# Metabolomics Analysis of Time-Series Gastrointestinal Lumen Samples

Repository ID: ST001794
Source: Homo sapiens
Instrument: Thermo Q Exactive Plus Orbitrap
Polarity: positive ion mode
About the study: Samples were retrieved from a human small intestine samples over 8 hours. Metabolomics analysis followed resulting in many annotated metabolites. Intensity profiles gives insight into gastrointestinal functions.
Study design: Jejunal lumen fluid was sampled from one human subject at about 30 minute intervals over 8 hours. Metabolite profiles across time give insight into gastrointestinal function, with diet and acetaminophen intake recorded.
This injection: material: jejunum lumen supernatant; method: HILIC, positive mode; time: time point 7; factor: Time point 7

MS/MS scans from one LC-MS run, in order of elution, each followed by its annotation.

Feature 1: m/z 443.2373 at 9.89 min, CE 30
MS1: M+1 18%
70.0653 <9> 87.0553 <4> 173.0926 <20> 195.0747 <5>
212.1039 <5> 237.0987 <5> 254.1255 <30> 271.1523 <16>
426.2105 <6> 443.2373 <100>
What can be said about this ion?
C17H31N8O6+; most likely C17H30N8O6 as [M+H]+. No structure assigned. Class: Polypeptides. (p = 0.99).
Chance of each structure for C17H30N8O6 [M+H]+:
N=C(N)NCCCC(NC(=O)C(N)CC(N)=O)C(=O)N1CCCC1C(=O)NCC(=O)O (in silico) 15%
none of these 85%
Peak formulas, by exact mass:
70.0653 = C4H8N+
87.0553 = C3H7N2O+
173.0926 = C7H13N2O3+
212.1039 = C9H14N3O3+
237.0987 = C10H13N4O3+
254.1255 = C10H16N5O3+
271.1523 = C10H19N6O3+
426.2105 = C17H28N7O6+
443.2373 = C17H31N8O6+ (precursor)

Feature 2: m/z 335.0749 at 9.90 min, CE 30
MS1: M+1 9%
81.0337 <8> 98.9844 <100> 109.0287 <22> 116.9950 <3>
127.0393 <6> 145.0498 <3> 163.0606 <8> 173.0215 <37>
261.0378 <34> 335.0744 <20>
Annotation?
C9H20O11P+; most likely C9H19O11P as [M+H]+. No structure assigned. Class: Glycerophospholipids. (p = 1.00).
Chance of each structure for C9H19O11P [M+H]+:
Glycerylphosphoinositol, O=P(O)(OCC(O)CO)OC1C(O)C(O)C(O)C(O)C1O 39%
O=P(O)(OCC(O)CO)OC1OC(CO)C(O)C(O)C1O 4%
O=P(O)(OC(CO)CO)OC1C(O)C(O)C(O)C(O)C1O (in silico) 3%
none of these 54%
Peak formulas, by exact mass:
81.0337 = C5H5O+
98.9844 = H4O4P+
109.0287 = C6H5O2+
127.0393 = C6H7O3+
163.0606 = C6H11O5+
173.0215 = C3H10O6P+
261.0378 = C6H14O9P+
335.0744 = C9H20O11P+ (precursor)

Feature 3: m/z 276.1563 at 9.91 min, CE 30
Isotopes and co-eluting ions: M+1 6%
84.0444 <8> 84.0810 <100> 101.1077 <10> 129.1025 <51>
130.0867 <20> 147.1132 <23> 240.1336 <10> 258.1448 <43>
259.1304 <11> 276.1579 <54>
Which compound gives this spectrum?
[M+H]+ of C11H21N3O5; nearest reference C(CCC(N)C(=O)O)CNC(=O)CCC(N)C(=O)O, or a close isomer.
Peak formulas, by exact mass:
84.0444 = C4H6NO+
84.0810 = C5H10N+
101.1077 = C5H13N2+
129.1025 = C6H13N2O+
130.0867 = C6H12NO2+
147.1132 = C6H15N2O2+
258.1448 = C11H20N3O4+
259.1304 = C11H19N2O5+
276.1579 = C11H22N3O5+ (precursor)

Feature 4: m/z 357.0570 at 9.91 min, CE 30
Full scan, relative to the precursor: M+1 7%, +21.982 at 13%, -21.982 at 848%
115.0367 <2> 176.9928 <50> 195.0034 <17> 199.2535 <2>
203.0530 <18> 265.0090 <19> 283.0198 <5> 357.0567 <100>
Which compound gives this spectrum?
C9H19NaO11P+; most likely C9H19O11P as [M+Na]+. No structure assigned. (p = 0.99).
Chance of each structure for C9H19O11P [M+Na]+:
Glycerylphosphoinositol, O=P(O)(OCC(O)CO)OC1C(O)C(O)C(O)C(O)C1O 40%
O=P(O)(OC(CO)CO)OC1C(O)C(O)C(O)C(O)C1O (in silico) 5%
O=P(O)(OCC(O)CO)OC1OC(CO)C(O)C(O)C1O 4%
none of these 51%
Peak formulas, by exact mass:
176.9928 = C3H7NaO5P+
195.0034 = C3H9NaO6P+
203.0530 = C6H12NaO6+
265.0090 = C6H11NaO8P+
283.0198 = C6H13NaO9P+
357.0567 = C9H19NaO11P+ (precursor)

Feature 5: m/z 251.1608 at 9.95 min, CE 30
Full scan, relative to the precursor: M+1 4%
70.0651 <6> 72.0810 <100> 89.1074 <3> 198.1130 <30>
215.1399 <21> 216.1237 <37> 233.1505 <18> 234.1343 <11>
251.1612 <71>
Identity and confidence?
C10H23N2O5+; most likely C10H22N2O5 as [M+H]+. No structure assigned. Class: Organooxygen compounds. (p = 1.00).
Chance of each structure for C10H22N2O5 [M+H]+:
NCCCCNCC(=O)C(O)C(O)C(O)CO (in silico) 5%
NCCCCNC1C(O)OC(CO)C(O)C1O (in silico) 4%
NCCCCNCC1(O)OC(CO)C(O)C1O (in silico) 4%
NCCCCNC(C=O)C(O)C(O)C(O)CO (in silico) 3%
none of these 84%
Peak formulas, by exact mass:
70.0651 = C4H8N+
72.0810 = C4H10N+
198.1130 = C10H16NO3+
215.1399 = C10H19N2O3+
216.1237 = C10H18NO4+
233.1505 = C10H21N2O4+
234.1343 = C10H20NO5+
251.1612 = C10H23N2O5+ (precursor)
